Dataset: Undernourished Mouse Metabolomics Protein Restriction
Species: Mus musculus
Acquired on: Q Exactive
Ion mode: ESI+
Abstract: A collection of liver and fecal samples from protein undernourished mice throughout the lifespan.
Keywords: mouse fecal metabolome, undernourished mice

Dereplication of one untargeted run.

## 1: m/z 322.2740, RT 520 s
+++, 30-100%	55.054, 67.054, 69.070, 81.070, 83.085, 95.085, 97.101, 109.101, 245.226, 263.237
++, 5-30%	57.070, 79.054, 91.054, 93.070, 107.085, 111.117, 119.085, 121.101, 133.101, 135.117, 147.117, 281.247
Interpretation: The ion is C20H36NO2+.
Peak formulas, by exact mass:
  m/z 55.054 C4H7+
  m/z 57.070 C4H9+
  m/z 67.054 C5H7+
  m/z 69.070 C5H9+
  m/z 79.054 C6H7+
  m/z 81.070 C6H9+
  m/z 83.085 C6H11+
  m/z 91.054 C7H7+
  m/z 93.070 C7H9+
  m/z 95.085 C7H11+
  m/z 97.101 C7H13+
  m/z 107.085 C8H11+
  m/z 109.101 C8H13+
  m/z 111.117 C8H15+
  m/z 119.085 C9H11+
  m/z 121.101 C9H13+
  m/z 133.101 C10H13+
  m/z 135.117 C10H15+
  m/z 147.117 C11H15+
  m/z 245.226 C18H29+
  m/z 263.237 C18H31O+
  m/z 281.247 C18H33O2+

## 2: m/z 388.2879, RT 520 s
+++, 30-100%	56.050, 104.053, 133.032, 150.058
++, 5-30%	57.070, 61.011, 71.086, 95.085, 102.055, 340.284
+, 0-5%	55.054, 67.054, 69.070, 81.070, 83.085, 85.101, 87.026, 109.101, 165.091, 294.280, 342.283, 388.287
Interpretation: Level 2: Met-C16:0 | C21H41NO3S | [M+H]+ | C(CCCCCCC)CCCCCCCC(=O)NC(CCSC)C(=O)O The spectrum does not place double bonds or branches.
Peak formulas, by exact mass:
  m/z 55.054 C4H7+
  m/z 56.050 C3H6N+
  m/z 57.070 C4H9+
  m/z 61.011 C2H5S+
  m/z 67.054 C5H7+
  m/z 69.070 C5H9+
  m/z 71.086 C5H11+
  m/z 81.070 C6H9+
  m/z 83.085 C6H11+
  m/z 85.101 C6H13+
  m/z 87.026 C4H7S+
  m/z 95.085 C7H11+
  m/z 102.055 C4H8NO2+
  m/z 104.053 C4H10NS+
  m/z 109.101 C8H13+
  m/z 133.032 C5H9O2S+
  m/z 150.058 C5H12NO2S+
  m/z 294.280 C19H36NO+
  m/z 340.284 C20H38NO3+
  m/z 342.283 C20H40NOS+
  m/z 388.287 precursor

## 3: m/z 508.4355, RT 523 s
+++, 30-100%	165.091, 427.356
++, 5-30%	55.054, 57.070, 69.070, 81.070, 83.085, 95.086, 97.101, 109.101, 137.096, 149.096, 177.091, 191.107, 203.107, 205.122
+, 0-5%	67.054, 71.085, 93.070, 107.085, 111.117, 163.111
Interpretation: The ion is C31H58NO4+.
Peak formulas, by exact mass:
  m/z 55.054 C4H7+
  m/z 57.070 C4H9+
  m/z 69.070 C5H9+
  m/z 71.085 C5H11+
  m/z 81.070 C6H9+
  m/z 83.085 C6H11+
  m/z 95.086 C7H11+
  m/z 97.101 C7H13+
  m/z 107.085 C8H11+
  m/z 109.101 C8H13+
  m/z 111.117 C8H15+
  m/z 137.096 C9H13O+
  m/z 149.096 C10H13O+
  m/z 163.111 C11H15O+
  m/z 165.091 C10H13O2+
  m/z 177.091 C11H13O2+
  m/z 191.107 C12H15O2+
  m/z 203.107 C13H15O2+
  m/z 205.122 C13H17O2+
  m/z 427.356 C29H47O2+

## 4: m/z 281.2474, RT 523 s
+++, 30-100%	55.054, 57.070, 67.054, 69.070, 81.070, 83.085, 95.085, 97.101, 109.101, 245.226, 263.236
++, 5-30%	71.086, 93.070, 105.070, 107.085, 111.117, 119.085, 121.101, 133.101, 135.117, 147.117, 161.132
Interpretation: The ion is C18H33O2+.
Peak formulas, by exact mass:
  m/z 55.054 C4H7+
  m/z 57.070 C4H9+
  m/z 67.054 C5H7+
  m/z 69.070 C5H9+
  m/z 71.086 C5H11+
  m/z 81.070 C6H9+
  m/z 83.085 C6H11+
  m/z 93.070 C7H9+
  m/z 95.085 C7H11+
  m/z 97.101 C7H13+
  m/z 105.070 C8H9+
  m/z 107.085 C8H11+
  m/z 109.101 C8H13+
  m/z 111.117 C8H15+
  m/z 119.085 C9H11+
  m/z 121.101 C9H13+
  m/z 133.101 C10H13+
  m/z 135.117 C10H15+
  m/z 147.117 C11H15+
  m/z 245.226 C18H29+
  m/z 263.236 C18H31O+

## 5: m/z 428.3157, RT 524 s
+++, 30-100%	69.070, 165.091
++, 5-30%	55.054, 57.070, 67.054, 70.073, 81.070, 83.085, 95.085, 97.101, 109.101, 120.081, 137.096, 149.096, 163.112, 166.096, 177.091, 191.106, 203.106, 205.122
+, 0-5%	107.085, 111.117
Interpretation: FA 18:2 amide of phenylalanine, C27H41NO3, [M+H]+ (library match).
Peak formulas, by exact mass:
  m/z 55.054 C4H7+
  m/z 57.070 C4H9+
  m/z 67.054 C5H7+
  m/z 69.070 C5H9+
  m/z 81.070 C6H9+
  m/z 83.085 C6H11+
  m/z 95.085 C7H11+
  m/z 97.101 C7H13+
  m/z 107.085 C8H11+
  m/z 109.101 C8H13+
  m/z 120.081 C8H10N+
  m/z 137.096 C9H13O+
  m/z 149.096 C10H13O+
  m/z 163.112 C11H15O+
  m/z 165.091 C10H13O2+
  m/z 177.091 C11H13O2+
  m/z 191.106 C12H15O2+
  m/z 203.106 C13H15O2+
  m/z 205.122 C13H17O2+

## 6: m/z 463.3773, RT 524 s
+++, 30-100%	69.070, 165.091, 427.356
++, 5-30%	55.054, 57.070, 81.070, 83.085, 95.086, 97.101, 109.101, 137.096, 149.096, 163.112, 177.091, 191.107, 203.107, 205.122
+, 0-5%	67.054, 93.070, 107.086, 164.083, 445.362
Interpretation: The ion is C29H51O4+.
Peak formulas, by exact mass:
  m/z 55.054 C4H7+
  m/z 57.070 C4H9+
  m/z 67.054 C5H7+
  m/z 69.070 C5H9+
  m/z 81.070 C6H9+
  m/z 83.085 C6H11+
  m/z 95.086 C7H11+
  m/z 97.101 C7H13+
  m/z 109.101 C8H13+
  m/z 137.096 C9H13O+
  m/z 149.096 C10H13O+
  m/z 163.112 C11H15O+
  m/z 165.091 C10H13O2+
  m/z 177.091 C11H13O2+
  m/z 191.107 C12H15O2+
  m/z 203.107 C13H15O2+
  m/z 205.122 C13H17O2+
  m/z 427.356 C29H47O2+

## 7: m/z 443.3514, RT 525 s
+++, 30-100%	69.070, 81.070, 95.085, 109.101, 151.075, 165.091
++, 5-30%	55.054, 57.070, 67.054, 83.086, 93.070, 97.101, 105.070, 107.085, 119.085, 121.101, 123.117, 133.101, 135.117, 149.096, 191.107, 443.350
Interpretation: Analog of ergocalciferol (C=C1CCC(O)CC1=CC=C1CCCC2(C)C1CCC2C(C)C=CC(C)C(C)C); mass difference +46.0055, +CH2O2. Formula C29H46O3, [M+H]+. Treat the relationship as a lead only.
Peak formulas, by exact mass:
  m/z 55.054 C4H7+
  m/z 57.070 C4H9+
  m/z 67.054 C5H7+
  m/z 69.070 C5H9+
  m/z 81.070 C6H9+
  m/z 83.086 C6H11+
  m/z 93.070 C7H9+
  m/z 95.085 C7H11+
  m/z 97.101 C7H13+
  m/z 105.070 C8H9+
  m/z 107.085 C8H11+
  m/z 109.101 C8H13+
  m/z 119.085 C9H11+
  m/z 121.101 C9H13+
  m/z 123.117 C9H15+
  m/z 133.101 C10H13+
  m/z 135.117 C10H15+
  m/z 151.075 C9H11O2+
  m/z 165.091 C10H13O2+
  m/z 191.107 C12H15O2+
  m/z 443.350 precursor

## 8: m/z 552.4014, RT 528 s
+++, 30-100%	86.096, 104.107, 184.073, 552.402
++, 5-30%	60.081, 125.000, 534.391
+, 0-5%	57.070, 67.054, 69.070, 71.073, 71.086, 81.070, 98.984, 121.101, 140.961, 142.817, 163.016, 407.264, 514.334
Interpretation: lysophosphatidylcholine; LPC 20:0; C28H58NO7P; [M+H]+.
Peak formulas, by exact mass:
  m/z 57.070 C4H9+
  m/z 60.081 C3H10N+
  m/z 86.096 C5H12N+
  m/z 104.107 C5H14NO+
  m/z 125.000 C2H6O4P+
  m/z 184.073 C5H15NO4P+
  m/z 534.391 C28H57NO6P+
  m/z 552.402 precursor

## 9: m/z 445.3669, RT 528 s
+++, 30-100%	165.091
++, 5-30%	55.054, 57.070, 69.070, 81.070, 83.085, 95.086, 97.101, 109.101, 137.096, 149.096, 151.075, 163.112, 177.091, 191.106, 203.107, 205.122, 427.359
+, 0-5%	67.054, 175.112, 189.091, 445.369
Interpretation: The ion is C29H49O3+. Likely class: Prenol lipids.
Peak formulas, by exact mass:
  m/z 55.054 C4H7+
  m/z 57.070 C4H9+
  m/z 67.054 C5H7+
  m/z 69.070 C5H9+
  m/z 81.070 C6H9+
  m/z 83.085 C6H11+
  m/z 95.086 C7H11+
  m/z 97.101 C7H13+
  m/z 109.101 C8H13+
  m/z 137.096 C9H13O+
  m/z 149.096 C10H13O+
  m/z 151.075 C9H11O2+
  m/z 163.112 C11H15O+
  m/z 165.091 C10H13O2+
  m/z 175.112 C12H15O+
  m/z 177.091 C11H13O2+
  m/z 189.091 C12H13O2+
  m/z 191.106 C12H15O2+
  m/z 203.107 C13H15O2+
  m/z 205.122 C13H17O2+
  m/z 427.359 C29H47O2+
  m/z 445.369 precursor

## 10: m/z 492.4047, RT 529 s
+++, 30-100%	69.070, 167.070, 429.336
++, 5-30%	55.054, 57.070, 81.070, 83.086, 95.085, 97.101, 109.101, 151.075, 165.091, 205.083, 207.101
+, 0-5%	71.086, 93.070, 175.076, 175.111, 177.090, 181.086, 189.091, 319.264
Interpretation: C30H54NO4+; most likely C30H50O4 as [M+NH4]+. No structure assigned.
Peak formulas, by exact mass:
  m/z 55.054 C4H7+
  m/z 57.070 C4H9+
  m/z 69.070 C5H9+
  m/z 71.086 C5H11+
  m/z 81.070 C6H9+
  m/z 83.086 C6H11+
  m/z 93.070 C7H9+
  m/z 95.085 C7H11+
  m/z 97.101 C7H13+
  m/z 109.101 C8H13+
  m/z 151.075 C9H11O2+
  m/z 165.091 C10H13O2+
  m/z 167.070 C9H11O3+
  m/z 175.076 C11H11O2+
  m/z 177.090 C11H13O2+
  m/z 207.101 C12H15O3+
  m/z 429.336 C28H45O3+

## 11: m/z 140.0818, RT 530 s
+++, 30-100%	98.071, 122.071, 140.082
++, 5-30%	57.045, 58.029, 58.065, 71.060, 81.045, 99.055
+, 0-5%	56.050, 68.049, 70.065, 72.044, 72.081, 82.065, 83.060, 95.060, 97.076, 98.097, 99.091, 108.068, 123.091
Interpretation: The ion is C6H10N3O+.
Peak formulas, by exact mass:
  m/z 56.050 C3H6N+
  m/z 57.045 C2H5N2+
  m/z 58.029 C2H4NO+
  m/z 58.065 C3H8N+
  m/z 71.060 C3H7N2+
  m/z 81.045 C4H5N2+
  m/z 97.076 C5H9N2+
  m/z 98.071 C4H8N3+
  m/z 99.055 C4H7N2O+
  m/z 122.071 C6H8N3+
  m/z 140.082 precursor

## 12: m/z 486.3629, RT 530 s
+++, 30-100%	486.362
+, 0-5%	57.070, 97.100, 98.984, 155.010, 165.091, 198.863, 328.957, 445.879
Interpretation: No annotation.

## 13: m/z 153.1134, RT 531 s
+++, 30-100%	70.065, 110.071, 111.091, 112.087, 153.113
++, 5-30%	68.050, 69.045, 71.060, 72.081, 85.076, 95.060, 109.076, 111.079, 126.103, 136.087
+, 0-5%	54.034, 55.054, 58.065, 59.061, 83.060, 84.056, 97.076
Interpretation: The ion is C7H13N4+.
Peak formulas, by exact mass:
  m/z 68.050 C4H6N+
  m/z 69.045 C3H5N2+
  m/z 70.065 C4H8N+
  m/z 71.060 C3H7N2+
  m/z 72.081 C4H10N+
  m/z 85.076 C4H9N2+
  m/z 95.060 C5H7N2+
  m/z 109.076 C6H9N2+
  m/z 110.071 C5H8N3+
  m/z 111.091 C6H11N2+
  m/z 112.087 C5H10N3+
  m/z 126.103 C6H12N3+
  m/z 136.087 C7H10N3+
  m/z 153.113 precursor

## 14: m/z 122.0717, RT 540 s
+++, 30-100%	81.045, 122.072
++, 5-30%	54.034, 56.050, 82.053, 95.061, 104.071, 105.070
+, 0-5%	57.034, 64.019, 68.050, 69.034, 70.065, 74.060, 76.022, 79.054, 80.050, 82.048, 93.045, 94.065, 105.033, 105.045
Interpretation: The ion is C6H8N3+.
Peak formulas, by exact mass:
  m/z 54.034 C3H4N+
  m/z 56.050 C3H6N+
  m/z 68.050 C4H6N+
  m/z 80.050 C5H6N+
  m/z 81.045 C4H5N2+
  m/z 95.061 C5H7N2+
  m/z 105.045 C6H5N2+
  m/z 122.072 precursor

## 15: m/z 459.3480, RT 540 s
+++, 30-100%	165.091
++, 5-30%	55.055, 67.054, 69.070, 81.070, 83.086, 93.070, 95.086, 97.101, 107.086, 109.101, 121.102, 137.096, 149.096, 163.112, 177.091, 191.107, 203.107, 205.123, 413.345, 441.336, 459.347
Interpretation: C29H47O4+; most likely C29H46O4 as [M+H]+. No structure assigned. Likely class: Prenol lipids.
Peak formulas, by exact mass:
  m/z 55.055 C4H7+
  m/z 67.054 C5H7+
  m/z 69.070 C5H9+
  m/z 81.070 C6H9+
  m/z 83.086 C6H11+
  m/z 93.070 C7H9+
  m/z 95.086 C7H11+
  m/z 97.101 C7H13+
  m/z 107.086 C8H11+
  m/z 109.101 C8H13+
  m/z 121.102 C9H13+
  m/z 137.096 C9H13O+
  m/z 149.096 C10H13O+
  m/z 163.112 C11H15O+
  m/z 165.091 C10H13O2+
  m/z 177.091 C11H13O2+
  m/z 191.107 C12H15O2+
  m/z 203.107 C13H15O2+
  m/z 205.123 C13H17O2+
  m/z 441.336 C29H45O3+
  m/z 459.347 precursor
Structure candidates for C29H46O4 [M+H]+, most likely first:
  CC(=CCCC(C)CCCC(C)CCCC1(C)CCc2c(C)c(O)c(C)c(C)c2O1)C(=O)O (in silico), p=0.14
  Cc1c(C)c2c(c(C=O)c1O)CCC(C)(C(=O)CCC(C)CCCC(C)CCCC(C)C)O2, p=0.10
  something else, p=0.76

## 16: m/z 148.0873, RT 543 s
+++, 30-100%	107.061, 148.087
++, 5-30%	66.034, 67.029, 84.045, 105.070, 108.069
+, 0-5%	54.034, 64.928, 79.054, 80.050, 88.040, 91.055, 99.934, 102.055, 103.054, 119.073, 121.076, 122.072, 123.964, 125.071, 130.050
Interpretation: The ion is C8H10N3+.
Peak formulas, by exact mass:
  m/z 66.034 C4H4N+
  m/z 67.029 C3H3N2+
  m/z 80.050 C5H6N+
  m/z 107.061 C6H7N2+
  m/z 121.076 C7H9N2+
  m/z 148.087 precursor

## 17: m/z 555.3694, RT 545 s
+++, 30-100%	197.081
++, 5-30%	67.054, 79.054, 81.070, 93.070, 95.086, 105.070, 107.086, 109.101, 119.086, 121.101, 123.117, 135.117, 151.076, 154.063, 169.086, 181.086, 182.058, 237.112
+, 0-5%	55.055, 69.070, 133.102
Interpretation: The ion is C34H51O6+.
Peak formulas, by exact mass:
  m/z 55.055 C4H7+
  m/z 67.054 C5H7+
  m/z 69.070 C5H9+
  m/z 79.054 C6H7+
  m/z 81.070 C6H9+
  m/z 93.070 C7H9+
  m/z 95.086 C7H11+
  m/z 105.070 C8H9+
  m/z 107.086 C8H11+
  m/z 109.101 C8H13+
  m/z 119.086 C9H11+
  m/z 121.101 C9H13+
  m/z 123.117 C9H15+
  m/z 133.102 C10H13+
  m/z 135.117 C10H15+
  m/z 151.076 C9H11O2+
  m/z 154.063 C8H10O3+•
  m/z 169.086 C9H13O3+
  m/z 181.086 C10H13O3+
  m/z 197.081 C10H13O4+
  m/z 237.112 C13H17O4+

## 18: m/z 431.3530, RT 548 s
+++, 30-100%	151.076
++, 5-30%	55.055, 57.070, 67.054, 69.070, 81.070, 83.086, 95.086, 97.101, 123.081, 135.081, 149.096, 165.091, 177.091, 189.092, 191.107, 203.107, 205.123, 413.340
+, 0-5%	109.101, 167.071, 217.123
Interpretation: The ion is C28H47O3+.
Peak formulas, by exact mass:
  m/z 55.055 C4H7+
  m/z 57.070 C4H9+
  m/z 67.054 C5H7+
  m/z 69.070 C5H9+
  m/z 81.070 C6H9+
  m/z 83.086 C6H11+
  m/z 95.086 C7H11+
  m/z 97.101 C7H13+
  m/z 109.101 C8H13+
  m/z 123.081 C8H11O+
  m/z 135.081 C9H11O+
  m/z 149.096 C10H13O+
  m/z 151.076 C9H11O2+
  m/z 165.091 C10H13O2+
  m/z 167.071 C9H11O3+
  m/z 177.091 C11H13O2+
  m/z 191.107 C12H15O2+
  m/z 203.107 C13H15O2+
  m/z 205.123 C13H17O2+
  m/z 217.123 C14H17O2+
  m/z 413.340 C28H45O2+

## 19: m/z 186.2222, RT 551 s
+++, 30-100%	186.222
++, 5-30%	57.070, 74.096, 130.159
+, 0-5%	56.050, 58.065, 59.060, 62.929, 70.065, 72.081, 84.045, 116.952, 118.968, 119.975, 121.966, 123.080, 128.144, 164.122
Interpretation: The ion is C12H28N+.
Peak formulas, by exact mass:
  m/z 57.070 C4H9+
  m/z 58.065 C3H8N+
  m/z 72.081 C4H10N+
  m/z 74.096 C4H12N+
  m/z 128.144 C8H18N+
  m/z 130.159 C8H20N+
  m/z 186.222 precursor

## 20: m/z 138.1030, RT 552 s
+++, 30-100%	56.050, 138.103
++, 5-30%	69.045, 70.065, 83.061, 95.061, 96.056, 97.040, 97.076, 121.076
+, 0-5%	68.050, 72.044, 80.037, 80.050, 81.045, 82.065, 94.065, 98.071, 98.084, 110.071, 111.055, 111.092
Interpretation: The ion is C7H12N3+.
Peak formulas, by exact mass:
  m/z 56.050 C3H6N+
  m/z 68.050 C4H6N+
  m/z 69.045 C3H5N2+
  m/z 70.065 C4H8N+
  m/z 80.050 C5H6N+
  m/z 81.045 C4H5N2+
  m/z 82.065 C5H8N+
  m/z 83.061 C4H7N2+
  m/z 94.065 C6H8N+
  m/z 95.061 C5H7N2+
  m/z 96.056 C4H6N3+
  m/z 97.076 C5H9N2+
  m/z 110.071 C5H8N3+
  m/z 111.092 C6H11N2+
  m/z 121.076 C7H9N2+
  m/z 138.103 precursor

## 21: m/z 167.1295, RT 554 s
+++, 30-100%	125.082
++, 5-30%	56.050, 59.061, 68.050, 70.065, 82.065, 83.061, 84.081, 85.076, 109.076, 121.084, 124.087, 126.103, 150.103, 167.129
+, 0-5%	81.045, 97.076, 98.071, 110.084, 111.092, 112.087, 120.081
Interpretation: The ion is C8H15N4+.
Peak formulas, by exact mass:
  m/z 56.050 C3H6N+
  m/z 59.061 C2H7N2+
  m/z 68.050 C4H6N+
  m/z 70.065 C4H8N+
  m/z 82.065 C5H8N+
  m/z 83.061 C4H7N2+
  m/z 84.081 C5H10N+
  m/z 85.076 C4H9N2+
  m/z 109.076 C6H9N2+
  m/z 111.092 C6H11N2+
  m/z 112.087 C5H10N3+
  m/z 124.087 C6H10N3+
  m/z 125.082 C5H9N4+
  m/z 126.103 C6H12N3+
  m/z 150.103 C8H12N3+
  m/z 167.129 precursor

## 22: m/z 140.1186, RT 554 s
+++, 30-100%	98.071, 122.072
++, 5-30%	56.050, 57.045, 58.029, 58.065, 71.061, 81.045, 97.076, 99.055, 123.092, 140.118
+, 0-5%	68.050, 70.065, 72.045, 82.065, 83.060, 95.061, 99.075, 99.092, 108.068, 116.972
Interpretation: The ion is C7H14N3+.
Peak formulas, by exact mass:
  m/z 56.050 C3H6N+
  m/z 57.045 C2H5N2+
  m/z 58.065 C3H8N+
  m/z 70.065 C4H8N+
  m/z 71.061 C3H7N2+
  m/z 81.045 C4H5N2+
  m/z 82.065 C5H8N+
  m/z 83.060 C4H7N2+
  m/z 95.061 C5H7N2+
  m/z 97.076 C5H9N2+
  m/z 98.071 C4H8N3+
  m/z 99.092 C5H11N2+
  m/z 123.092 C7H11N2+
  m/z 140.118 precursor

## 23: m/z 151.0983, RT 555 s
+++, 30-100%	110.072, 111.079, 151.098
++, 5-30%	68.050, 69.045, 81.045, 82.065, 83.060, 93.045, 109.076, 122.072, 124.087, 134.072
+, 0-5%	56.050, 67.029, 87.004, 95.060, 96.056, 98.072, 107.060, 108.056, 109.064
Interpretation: The ion is C7H11N4+.
Peak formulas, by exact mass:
  m/z 68.050 C4H6N+
  m/z 69.045 C3H5N2+
  m/z 81.045 C4H5N2+
  m/z 82.065 C5H8N+
  m/z 83.060 C4H7N2+
  m/z 93.045 C5H5N2+
  m/z 96.056 C4H6N3+
  m/z 109.076 C6H9N2+
  m/z 110.072 C5H8N3+
  m/z 122.072 C6H8N3+
  m/z 124.087 C6H10N3+
  m/z 134.072 C7H8N3+
  m/z 151.098 precursor

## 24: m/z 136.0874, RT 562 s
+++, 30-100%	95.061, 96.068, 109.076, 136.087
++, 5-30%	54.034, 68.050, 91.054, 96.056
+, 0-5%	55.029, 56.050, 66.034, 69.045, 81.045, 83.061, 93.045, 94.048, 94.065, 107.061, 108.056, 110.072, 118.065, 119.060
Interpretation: The ion is C7H10N3+.
Peak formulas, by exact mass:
  m/z 54.034 C3H4N+
  m/z 55.029 C2H3N2+
  m/z 68.050 C4H6N+
  m/z 83.061 C4H7N2+
  m/z 95.061 C5H7N2+
  m/z 96.056 C4H6N3+
  m/z 107.061 C6H7N2+
  m/z 109.076 C6H9N2+
  m/z 119.060 C7H7N2+
  m/z 136.087 precursor

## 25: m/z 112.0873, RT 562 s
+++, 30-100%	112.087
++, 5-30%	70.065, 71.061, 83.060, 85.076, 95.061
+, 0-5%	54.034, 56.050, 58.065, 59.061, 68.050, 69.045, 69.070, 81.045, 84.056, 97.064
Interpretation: The ion is C5H10N3+.
Peak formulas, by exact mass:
  m/z 54.034 C3H4N+
  m/z 56.050 C3H6N+
  m/z 59.061 C2H7N2+
  m/z 68.050 C4H6N+
  m/z 69.045 C3H5N2+
  m/z 70.065 C4H8N+
  m/z 71.061 C3H7N2+
  m/z 81.045 C4H5N2+
  m/z 83.060 C4H7N2+
  m/z 85.076 C4H9N2+
  m/z 95.061 C5H7N2+
  m/z 112.087 precursor
